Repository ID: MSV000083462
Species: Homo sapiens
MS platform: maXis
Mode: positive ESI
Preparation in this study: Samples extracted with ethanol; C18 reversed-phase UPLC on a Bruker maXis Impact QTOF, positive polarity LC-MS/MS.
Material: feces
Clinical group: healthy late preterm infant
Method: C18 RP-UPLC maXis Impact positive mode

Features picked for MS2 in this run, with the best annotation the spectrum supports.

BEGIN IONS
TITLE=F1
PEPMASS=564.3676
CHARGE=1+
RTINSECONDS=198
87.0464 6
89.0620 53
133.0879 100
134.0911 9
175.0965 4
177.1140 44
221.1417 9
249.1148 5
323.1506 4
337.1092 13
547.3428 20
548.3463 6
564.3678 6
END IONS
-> C24H50O13, seen as [M+NH4]+; assigned to dodecaethylene glycol, OCCOCCOCCOCCOCCOCCOCCOCCOCCOCCOCCOCCO. Likely class: Organooxygen compounds. Confidence 0.95.
Ranked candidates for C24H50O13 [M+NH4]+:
dodecaethylene glycol, OCCOCCOCCOCCOCCOCCOCCOCCOCCOCCOCCOCCO, p=95%
something else, p=5%
Peak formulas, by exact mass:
m/z 249.1148 C14H17O4+
m/z 177.1140 C8H17O4+ (*CCOCCOCCOCCO)
m/z 175.0965 C8H15O4+
m/z 133.0879 C6H13O3+ (*CCOCCOCCO)

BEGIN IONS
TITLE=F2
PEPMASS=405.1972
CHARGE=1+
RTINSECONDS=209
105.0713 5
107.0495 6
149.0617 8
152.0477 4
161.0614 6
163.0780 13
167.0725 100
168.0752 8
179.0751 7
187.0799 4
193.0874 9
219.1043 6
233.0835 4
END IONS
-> Ion formula C22H29O7+; adduct and structure open. Confidence 0.98.
Ranked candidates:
COc1cc(CCC(=O)CC(O)CCc2cc(OC)c(O)c(OC)c2)ccc1O as [M+H]+, p=9%
5,5'-Dimethoxysecoisolariciresinol, COc1cc(CC(CO)C(CO)Cc2cc(OC)c(O)c(OC)c2)cc(OC)c1O as [M+H-H2O]+, p=4%
COc1cc(CC(O)C(O)CC(O)CCc2cc(OC)c(O)c(OC)c2)ccc1O as [M+H-H2O]+, p=4%
something else, p=83%
Peak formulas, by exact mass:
m/z 233.0835 C13H13O4+
m/z 219.1043 C13H15O3+
m/z 193.0874 C11H13O3+
m/z 167.0725 C9H11O3+
m/z 161.0614 C10H9O2+
m/z 149.0617 C9H9O2+
m/z 107.0495 C7H7O+
m/z 105.0713 C8H9+

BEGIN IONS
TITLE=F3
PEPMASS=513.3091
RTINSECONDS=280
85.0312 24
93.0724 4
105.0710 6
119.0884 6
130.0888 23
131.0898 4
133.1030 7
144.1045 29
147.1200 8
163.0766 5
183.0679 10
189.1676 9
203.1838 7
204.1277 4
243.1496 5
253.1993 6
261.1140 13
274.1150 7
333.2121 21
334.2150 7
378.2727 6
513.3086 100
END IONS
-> Unknown.

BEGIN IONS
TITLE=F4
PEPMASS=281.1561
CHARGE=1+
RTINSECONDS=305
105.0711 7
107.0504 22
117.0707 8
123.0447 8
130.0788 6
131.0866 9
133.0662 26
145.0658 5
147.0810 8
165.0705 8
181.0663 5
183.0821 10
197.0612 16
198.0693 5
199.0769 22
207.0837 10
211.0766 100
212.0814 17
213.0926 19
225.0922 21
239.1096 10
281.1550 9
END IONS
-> Likely formula C19H20O2 ([M+H]+, ion C19H21O2+). Confidence 0.92.
Ranked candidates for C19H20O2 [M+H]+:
Oc1ccc2cc1Oc1ccc(cc1)CCCC=CCC2, p=47%
something else, p=53%
Peak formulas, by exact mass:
m/z 281.1550 C19H21O2+ precursor
m/z 239.1096 C16H15O2+
m/z 225.0922 C15H13O2+
m/z 213.0926 C14H13O2+
m/z 211.0766 C14H11O2+
m/z 199.0769 C13H11O2+
m/z 197.0612 C13H9O2+
m/z 183.0821 C13H11O+
m/z 181.0663 C13H9O+
m/z 165.0705 C13H9+
m/z 147.0810 C10H11O+
m/z 145.0658 C10H9O+
m/z 133.0662 C9H9O+
m/z 131.0866 C10H11+
m/z 123.0447 C7H7O2+
m/z 117.0707 C9H9+
m/z 107.0504 C7H7O+
m/z 105.0711 C8H9+

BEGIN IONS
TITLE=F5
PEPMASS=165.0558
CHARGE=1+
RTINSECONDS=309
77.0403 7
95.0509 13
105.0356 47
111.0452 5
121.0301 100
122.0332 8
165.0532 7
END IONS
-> Ion formula C9H9O3+; adduct and structure open. Confidence 0.99.
Peak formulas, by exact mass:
m/z 165.0532 C9H9O3+ precursor
m/z 121.0301 C7H5O2+
m/z 111.0452 C6H7O2+
m/z 105.0356 C7H5O+
m/z 95.0509 C6H7O+
m/z 77.0403 C6H5+

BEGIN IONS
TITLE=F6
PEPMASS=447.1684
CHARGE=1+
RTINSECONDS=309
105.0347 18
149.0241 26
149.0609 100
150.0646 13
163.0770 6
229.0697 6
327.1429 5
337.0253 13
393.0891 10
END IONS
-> Ion formula C23H27O9+; adduct and structure open. This ion alone may not settle the call. Confidence 0.94.
Peak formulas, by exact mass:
m/z 327.1429 C16H23O7+
m/z 229.0697 C10H13O6+
m/z 163.0770 C10H11O2+
m/z 149.0609 C9H9O2+
m/z 149.0241 C8H5O3+
m/z 105.0347 C7H5O+

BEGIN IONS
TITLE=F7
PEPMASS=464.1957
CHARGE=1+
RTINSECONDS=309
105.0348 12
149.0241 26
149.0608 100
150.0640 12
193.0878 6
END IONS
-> Likely formula C23H26O9 ([M+NH4]+, ion C23H30NO9+). Likely class: Benzene and substituted derivatives. Confidence 0.97.
Ranked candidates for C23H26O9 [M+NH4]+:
O=C(OCCOCCOC(=O)c1ccccc1C(=O)OCCOCCO)c1ccccc1 (in silico), p=23%
something else, p=77%
Peak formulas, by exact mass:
m/z 193.0878 C11H13O3+
m/z 149.0608 C9H9O2+
m/z 149.0241 C8H5O3+
m/z 105.0348 C7H5O+

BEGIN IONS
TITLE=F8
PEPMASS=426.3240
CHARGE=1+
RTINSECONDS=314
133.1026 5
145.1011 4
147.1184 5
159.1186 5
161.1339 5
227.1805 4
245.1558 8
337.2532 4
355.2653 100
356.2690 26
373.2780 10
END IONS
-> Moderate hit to cholic acid, CC(CCC(=O)O)C1CCC2C3C(O)CC4CC(O)CCC4(C)C3CC(O)C12C; C24H40O5 as [M+NH4]+. The formula is firmer than the structure. Compound class: Lipids and lipid-like molecules > Steroids and steroid derivatives.
Peak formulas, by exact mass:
m/z 373.2780 C24H37O3+
m/z 355.2653 C24H35O2+
m/z 337.2532 C24H33O+
m/z 227.1805 C17H23+
m/z 161.1339 C12H17+
m/z 159.1186 C12H15+
m/z 147.1184 C11H15+
m/z 145.1011 C11H13+
m/z 133.1026 C10H13+

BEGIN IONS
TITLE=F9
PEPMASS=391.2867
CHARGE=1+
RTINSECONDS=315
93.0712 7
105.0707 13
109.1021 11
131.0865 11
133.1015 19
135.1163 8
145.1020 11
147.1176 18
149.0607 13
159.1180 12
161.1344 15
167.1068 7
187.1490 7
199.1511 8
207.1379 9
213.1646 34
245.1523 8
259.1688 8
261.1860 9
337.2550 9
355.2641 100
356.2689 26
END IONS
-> C24H40O5, seen as [M+H-H2O]+. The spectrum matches cholic acid, CC(CCC(=O)O)C1CCC2C3C(O)CC4CC(O)CCC4(C)C3CC(O)C12C (MSI level 2). Ambiguous: 1,3,12-Trihydroxycholan-24-oic acid (CC(CCC(=O)O)C1CCC2C3CCC4CC(O)CC(O)C4(C)C3CC(O)C12C) fits too. Belongs to Lipids and lipid-like molecules > Steroids and steroid derivatives.
Peak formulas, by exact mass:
m/z 355.2641 C24H35O2+
m/z 337.2550 C24H33O+
m/z 261.1860 C17H25O2+
m/z 259.1688 C17H23O2+
m/z 245.1523 C16H21O2+
m/z 213.1646 C16H21+
m/z 207.1379 C13H19O2+
m/z 199.1511 C15H19+
m/z 187.1490 C14H19+
m/z 161.1344 C12H17+
m/z 159.1180 C12H15+
m/z 147.1176 C11H15+
m/z 145.1020 C11H13+
m/z 135.1163 C10H15+
m/z 133.1015 C10H13+
m/z 131.0865 C10H11+
m/z 109.1021 C8H13+
m/z 105.0707 C8H9+

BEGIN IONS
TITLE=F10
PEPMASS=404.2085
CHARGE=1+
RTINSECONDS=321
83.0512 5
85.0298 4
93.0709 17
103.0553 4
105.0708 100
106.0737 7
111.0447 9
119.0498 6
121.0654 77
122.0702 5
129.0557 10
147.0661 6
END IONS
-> Likely formula C22H26O6 ([M+NH4]+, ion C22H30NO6+). Confidence 0.95.
Ranked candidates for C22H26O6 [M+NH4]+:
Cc1ccc(C2OC3COC(c4ccc(C)cc4)OC3C(C(O)CO)O2)cc1, p=47%
Cc1ccc(C2OCC(C(O)C(O)C3COC(c4ccc(C)cc4)O3)O2)cc1, p=9%
Cc1ccccc1C1OC2COC(c3ccccc3C)OC2C(C(O)CO)O1, p=4%
Cc1ccc(C2OCC(C3OC(c4ccc(C)cc4)OC3C(O)CO)O2)cc1, p=3%
something else, p=37%
Peak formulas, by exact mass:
m/z 147.0661 C6H11O4+
m/z 129.0557 C6H9O3+
m/z 121.0654 C8H9O+
m/z 119.0498 C8H7O+
m/z 111.0447 C6H7O2+
m/z 105.0708 C8H9+
m/z 103.0553 C8H7+
m/z 93.0709 C7H9+
m/z 85.0298 C4H5O2+
m/z 83.0512 C5H7O+

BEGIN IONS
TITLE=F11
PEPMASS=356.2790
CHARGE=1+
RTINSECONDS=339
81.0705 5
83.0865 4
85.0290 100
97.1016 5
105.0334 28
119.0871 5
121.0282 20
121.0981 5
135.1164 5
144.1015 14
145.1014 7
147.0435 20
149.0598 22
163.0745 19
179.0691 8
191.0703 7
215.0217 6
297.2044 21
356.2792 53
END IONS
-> Lipid: CAR 13:1 (C20H37NO4, [M+H]+).
Peak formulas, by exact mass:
m/z 356.2792 C20H38NO4+ precursor
m/z 297.2044 C17H29O4+
m/z 179.0691 C10H11O3+
m/z 163.0745 C10H11O2+
m/z 149.0598 C9H9O2+
m/z 147.0435 C9H7O2+
m/z 145.1014 C11H13+
m/z 144.1015 C7H14NO2+
m/z 135.1164 C10H15+
m/z 121.0282 C7H5O2+
m/z 119.0871 C9H11+
m/z 105.0334 C7H5O+
m/z 97.1016 C7H13+
m/z 85.0290 C4H5O2+
m/z 83.0865 C6H11+
m/z 81.0705 C6H9+

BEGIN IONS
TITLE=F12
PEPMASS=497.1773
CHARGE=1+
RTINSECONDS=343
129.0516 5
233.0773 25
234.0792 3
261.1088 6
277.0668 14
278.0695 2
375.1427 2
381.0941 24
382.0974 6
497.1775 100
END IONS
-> Likely formula C25H30O9 ([M+Na]+, ion C25H30NaO9+). Likely class: Benzene and substituted derivatives. Confidence 0.90.
Peak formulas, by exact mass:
m/z 497.1775 C25H30NaO9+ precursor
m/z 381.0941 C19H18NaO7+
m/z 277.0668 C12H14NaO6+
m/z 261.1088 C13H18NaO4+
m/z 233.0773 C11H14NaO4+
m/z 129.0516 C4H10NaO3+

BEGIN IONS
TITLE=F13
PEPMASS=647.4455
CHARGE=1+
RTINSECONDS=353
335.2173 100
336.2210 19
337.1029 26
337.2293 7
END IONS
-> Ion formula C36H64NaO8+; adduct and structure open. Confidence 0.98.
Peak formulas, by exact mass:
m/z 335.2173 C18H32NaO4+

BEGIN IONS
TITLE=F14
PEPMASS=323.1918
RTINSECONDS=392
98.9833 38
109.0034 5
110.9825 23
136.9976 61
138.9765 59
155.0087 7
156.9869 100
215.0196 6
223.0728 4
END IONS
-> No confident match or formula.

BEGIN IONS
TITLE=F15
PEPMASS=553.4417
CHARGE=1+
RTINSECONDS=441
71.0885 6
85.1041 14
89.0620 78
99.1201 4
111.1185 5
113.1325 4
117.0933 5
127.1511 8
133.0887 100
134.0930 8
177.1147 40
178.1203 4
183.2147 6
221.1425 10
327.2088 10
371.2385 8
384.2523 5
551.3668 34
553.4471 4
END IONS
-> Ion formula C28H61N2O8+; adduct and structure open. This ion alone may not settle the call. Confidence 0.90.
Peak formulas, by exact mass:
m/z 553.4471 C28H61N2O8+ precursor
m/z 371.2385 C15H35N2O8+
m/z 113.1325 C8H17+
m/z 111.1185 C8H15+

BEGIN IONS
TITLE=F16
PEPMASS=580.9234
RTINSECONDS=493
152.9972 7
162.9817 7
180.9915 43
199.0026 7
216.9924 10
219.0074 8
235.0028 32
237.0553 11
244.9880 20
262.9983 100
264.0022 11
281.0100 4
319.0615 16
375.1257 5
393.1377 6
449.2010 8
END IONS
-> Not annotated.

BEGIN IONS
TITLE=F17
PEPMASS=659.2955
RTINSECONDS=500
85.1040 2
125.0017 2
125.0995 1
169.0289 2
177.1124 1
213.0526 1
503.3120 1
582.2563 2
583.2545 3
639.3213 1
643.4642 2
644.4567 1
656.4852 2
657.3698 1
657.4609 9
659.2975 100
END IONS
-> Unknown.

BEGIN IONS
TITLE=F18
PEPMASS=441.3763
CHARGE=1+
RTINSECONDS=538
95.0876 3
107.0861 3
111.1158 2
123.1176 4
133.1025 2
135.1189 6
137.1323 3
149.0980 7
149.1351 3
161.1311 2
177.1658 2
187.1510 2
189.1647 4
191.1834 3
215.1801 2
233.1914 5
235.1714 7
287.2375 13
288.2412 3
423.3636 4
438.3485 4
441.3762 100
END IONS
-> [M+H]+ of C30H48O2. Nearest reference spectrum 11-oxo-alpha-amyrin, CC1CCC2(C)CCC3(C)C(=CC(=O)C4C5(C)CCC(O)C(C)(C)C5CCC43C)C2C1C; the fit is partial, so an isomer is as likely. (Lipids and lipid-like molecules > Prenol lipids).
Peak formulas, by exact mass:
m/z 441.3762 C30H49O2+ precursor
m/z 423.3636 C30H47O+
m/z 287.2375 C20H31O+
m/z 235.1714 C15H23O2+
m/z 233.1914 C16H25O+
m/z 215.1801 C16H23+
m/z 189.1647 C14H21+
m/z 177.1658 C13H21+
m/z 161.1311 C12H17+
m/z 149.0980 C10H13O+
m/z 137.1323 C10H17+
m/z 135.1189 C10H15+
m/z 133.1025 C10H13+
m/z 123.1176 C9H15+
m/z 107.0861 C8H11+
m/z 95.0876 C7H11+

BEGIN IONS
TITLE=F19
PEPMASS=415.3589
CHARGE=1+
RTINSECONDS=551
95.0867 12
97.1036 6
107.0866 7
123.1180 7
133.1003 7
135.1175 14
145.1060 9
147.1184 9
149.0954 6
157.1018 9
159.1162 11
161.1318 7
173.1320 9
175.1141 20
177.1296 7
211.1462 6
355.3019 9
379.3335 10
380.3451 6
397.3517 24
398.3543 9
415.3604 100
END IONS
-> Likely formula C28H46O2 ([M+H]+, ion C28H47O2+). Confidence 0.82.
Ranked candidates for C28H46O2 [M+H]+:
CC(C)C(C)CCC(C)C1CCC2C3C(C=O)=C4CC(O)CCC4(C)C3CCC12C, p=19%
7-Ketocampesterol, CC(C)C(C)CCC(C)C1CCC2C3C(=O)C=C4CC(O)CCC4(C)C3CCC12C, p=6%
CCC(CCCC1CCC2C3C(=O)C=C4CC(O)CCC4(C)C3CCC12C)C(C)C, p=6%
CC(CCCC(C)(C)C)C1CCC2C3C(=O)C=C4CC(O)CCC4(C)C3CCC12C, p=3%
something else, p=66%
Peak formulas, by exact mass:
m/z 415.3604 C28H47O2+ precursor
m/z 397.3517 C28H45O+
m/z 379.3335 C28H43+
m/z 355.3019 C25H39O+
m/z 177.1296 C12H17O+
m/z 175.1141 C12H15O+
m/z 173.1320 C13H17+
m/z 161.1318 C12H17+
m/z 159.1162 C12H15+
m/z 157.1018 C12H13+
m/z 149.0954 C10H13O+
m/z 147.1184 C11H15+
m/z 135.1175 C10H15+
m/z 133.1003 C10H13+
m/z 123.1180 C9H15+
m/z 107.0866 C8H11+
m/z 95.0867 C7H11+

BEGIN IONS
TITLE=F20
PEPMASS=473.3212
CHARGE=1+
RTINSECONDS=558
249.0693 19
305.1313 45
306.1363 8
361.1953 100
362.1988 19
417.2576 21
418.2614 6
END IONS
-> Likely formula C29H45O3P ([M+H]+, ion C29H46O3P+). Likely class: Benzene and substituted derivatives. Confidence 0.94.
Ranked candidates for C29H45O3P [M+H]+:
CC(C)(C)c1ccc(OP(C)(=O)Oc2ccc(C(C)(C)C)cc2C(C)(C)C)c(C(C)(C)C)c1, p=25%
bis(2,4-ditert-butylphenyl) methyl phosphite, COP(Oc1ccc(C(C)(C)C)cc1C(C)(C)C)Oc1ccc(C(C)(C)C)cc1C(C)(C)C, p=14%
Cc1cc(C(C)(C)C)c(OP(O)Oc2ccc(C(C)(C)C)cc2C(C)(C)C)c(C(C)(C)C)c1, p=11%
something else, p=50%
Peak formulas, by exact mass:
m/z 417.2576 C25H38O3P+
m/z 361.1953 C21H30O3P+
m/z 305.1313 C17H22O3P+

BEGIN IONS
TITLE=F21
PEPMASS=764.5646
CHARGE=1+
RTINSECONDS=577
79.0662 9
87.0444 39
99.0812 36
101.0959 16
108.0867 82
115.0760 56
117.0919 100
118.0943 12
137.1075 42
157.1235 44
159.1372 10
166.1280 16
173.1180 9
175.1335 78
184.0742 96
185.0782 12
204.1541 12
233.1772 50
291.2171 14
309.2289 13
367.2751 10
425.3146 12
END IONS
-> Level 3: PC O-36:6 | C44H78NO7P | [M+H]+.
Peak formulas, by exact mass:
m/z 233.1772 C12H25O4+
m/z 175.1335 C9H19O3+
m/z 173.1180 C9H17O3+
m/z 159.1372 C9H19O2+
m/z 157.1235 C9H17O2+
m/z 117.0919 C6H13O2+
m/z 115.0760 C6H11O2+
m/z 101.0959 C6H13O+
m/z 99.0812 C6H11O+
m/z 87.0444 C4H7O2+

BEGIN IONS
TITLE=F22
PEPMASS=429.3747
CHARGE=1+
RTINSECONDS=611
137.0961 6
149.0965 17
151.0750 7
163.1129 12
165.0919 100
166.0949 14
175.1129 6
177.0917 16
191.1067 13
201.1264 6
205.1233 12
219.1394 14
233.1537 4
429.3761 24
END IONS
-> Ion formula C29H49O2+; adduct and structure open. Likely class: Prenol lipids. Confidence 0.99.
Ranked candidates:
Cc1c(C)c2c(c(C)c1O)C=CC(C)(CCCC(C)CCCC(C)CCCC(C)C)O2 as [M+H]+, p=12%
Tocopherylquinone, CC1=C(C)C(=O)C(CCC(C)(O)CCCC(C)CCCC(C)CCCC(C)C)=C(C)C1=O as [M+H-H2O]+, p=9%
Cc1c(C)c2c(c(C)c1O)CCC(C)(CCCC(C)CCCC(C)CCCC(C)(C)O)O2 as [M+H-H2O]+, p=4%
13-hydroxy-alpha-tocopherol, Cc1c(C)c2c(c(C)c1O)CCC(C)(CCCC(C)CCCC(C)CCCC(C)CO)O2 as [M+H-H2O]+, p=3%
something else, p=72%
Peak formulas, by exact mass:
m/z 429.3761 C29H49O2+ precursor
m/z 233.1537 C15H21O2+
m/z 219.1394 C14H19O2+
m/z 205.1233 C13H17O2+
m/z 201.1264 C14H17O+
m/z 191.1067 C12H15O2+
m/z 177.0917 C11H13O2+
m/z 175.1129 C12H15O+
m/z 165.0919 C10H13O2+
m/z 163.1129 C11H15O+
m/z 151.0750 C9H11O2+
m/z 149.0965 C10H13O+
m/z 137.0961 C9H13O+

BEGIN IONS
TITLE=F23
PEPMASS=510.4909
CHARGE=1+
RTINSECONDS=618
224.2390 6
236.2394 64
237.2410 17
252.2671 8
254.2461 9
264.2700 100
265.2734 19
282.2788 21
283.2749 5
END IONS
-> Lipid: Cer 32:1;O2 (C32H63NO3, [M+H]+).
Peak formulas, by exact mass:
m/z 282.2788 C18H36NO+
m/z 264.2700 C18H34N+
m/z 254.2461 C16H32NO+
m/z 252.2671 C17H34N+
m/z 236.2394 C16H30N+
m/z 224.2390 C15H30N+

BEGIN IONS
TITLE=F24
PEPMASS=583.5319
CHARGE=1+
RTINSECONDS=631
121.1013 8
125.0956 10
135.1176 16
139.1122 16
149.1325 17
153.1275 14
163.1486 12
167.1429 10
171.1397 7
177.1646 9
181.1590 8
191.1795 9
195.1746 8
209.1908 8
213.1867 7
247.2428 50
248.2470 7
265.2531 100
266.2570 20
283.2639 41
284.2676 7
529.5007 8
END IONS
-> Likely formula C36H70O5 ([M+H]+, ion C36H71O5+). Likely class: Fatty Acyls. Confidence 0.94.
Ranked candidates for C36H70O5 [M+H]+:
12-(12-hydroxyoctadecanoyloxy)octadecanoic acid, CCCCCCC(O)CCCCCCCCCCC(=O)OC(CCCCCC)CCCCCCCCCCC(=O)O, p=13%
12-(7-hydroxyoctadecanoyloxy)octadecanoic acid, CCCCCCCCCCCC(O)CCCCCC(=O)OC(CCCCCC)CCCCCCCCCCC(=O)O, p=6%
something else, p=81%
Peak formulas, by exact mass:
m/z 529.5007 C36H65O2+
m/z 283.2639 C18H35O2+
m/z 265.2531 C18H33O+
m/z 247.2428 C18H31+
m/z 213.1867 C13H25O2+
m/z 209.1908 C14H25O+
m/z 195.1746 C13H23O+
m/z 191.1795 C14H23+
m/z 181.1590 C12H21O+
m/z 177.1646 C13H21+
m/z 171.1397 C10H19O2+
m/z 167.1429 C11H19O+
m/z 163.1486 C12H19+
m/z 153.1275 C10H17O+
m/z 149.1325 C11H17+
m/z 139.1122 C9H15O+
m/z 135.1176 C10H15+
m/z 125.0956 C8H13O+
m/z 121.1013 C9H13+

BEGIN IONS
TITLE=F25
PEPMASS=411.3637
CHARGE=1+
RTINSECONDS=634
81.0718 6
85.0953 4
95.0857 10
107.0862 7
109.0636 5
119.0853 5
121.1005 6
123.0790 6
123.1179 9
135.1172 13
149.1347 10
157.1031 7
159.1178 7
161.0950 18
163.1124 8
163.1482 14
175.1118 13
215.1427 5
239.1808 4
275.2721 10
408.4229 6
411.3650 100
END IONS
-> Ion formula C29H47O+; adduct and structure open. Likely class: Steroids and steroid derivatives. Confidence 1.00.
Ranked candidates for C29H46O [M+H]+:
Stigmasta-4,6-dien-3-one, CCC(CCC(C)C1CCC2C3C=CC4=CC(=O)CCC4(C)C3CCC12C)C(C)C, p=36%
Stigmasta-3,5-dien-7-one, CCC(CCC(C)C1CCC2C3C(=O)C=C4C=CCCC4(C)C3CCC12C)C(C)C, p=6%
something else, p=58%
Peak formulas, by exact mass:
m/z 411.3650 C29H47O+ precursor
m/z 275.2721 C20H35+
m/z 239.1808 C18H23+
m/z 215.1427 C15H19O+
m/z 175.1118 C12H15O+
m/z 163.1482 C12H19+
m/z 163.1124 C11H15O+
m/z 161.0950 C11H13O+
m/z 159.1178 C12H15+
m/z 157.1031 C12H13+
m/z 149.1347 C11H17+
m/z 135.1172 C10H15+
m/z 123.1179 C9H15+
m/z 123.0790 C8H11O+
m/z 121.1005 C9H13+
m/z 119.0853 C9H11+
m/z 109.0636 C7H9O+
m/z 107.0862 C8H11+
m/z 95.0857 C7H11+
m/z 81.0718 C6H9+
